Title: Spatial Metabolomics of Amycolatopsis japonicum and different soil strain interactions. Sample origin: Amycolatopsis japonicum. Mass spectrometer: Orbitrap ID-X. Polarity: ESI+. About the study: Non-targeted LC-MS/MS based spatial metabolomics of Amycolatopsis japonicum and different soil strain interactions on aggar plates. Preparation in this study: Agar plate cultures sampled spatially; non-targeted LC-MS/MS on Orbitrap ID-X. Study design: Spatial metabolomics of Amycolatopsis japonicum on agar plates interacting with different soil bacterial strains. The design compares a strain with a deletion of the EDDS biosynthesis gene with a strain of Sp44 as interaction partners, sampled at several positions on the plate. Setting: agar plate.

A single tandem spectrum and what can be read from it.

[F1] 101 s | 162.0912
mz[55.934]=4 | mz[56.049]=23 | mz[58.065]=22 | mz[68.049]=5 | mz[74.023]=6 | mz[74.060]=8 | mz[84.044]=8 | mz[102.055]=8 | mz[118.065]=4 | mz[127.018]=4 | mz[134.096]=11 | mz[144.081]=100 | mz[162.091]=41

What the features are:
F1 (162.0912): C10H12NO+; most likely C10H11NO as [M+H]+. No structure assigned.
Peak formulas, by exact mass: 56.049: C3H6N+ | 58.065: C3H8N+ | 68.049: C4H6N+ (C6H6O lost) | 74.060: C3H8NO+ (C7H4 lost) | 84.044: C4H6NO+ (C6H6 lost) | 118.065: C8H8N+ (C2H4O lost) | 134.096: C9H12N+ (CO lost) | 144.081: C10H10N+ (H2O lost) | 162.091: C10H12NO+ precursor
Chance of each structure for C10H11NO [M+H]+: N-(2-prop-1-en-2-ylphenyl)formamide, C=C(C)c1ccccc1NC=O (5%) | N-[2-[(Z)-prop-1-enyl]phenyl]formamide, CC=Cc1ccccc1NC=O (5%) | 1,2,3,4-tetrahydroquinoline-8-carbaldehyde, O=Cc1cccc2c1NCCC2 (3%) | other (87%)
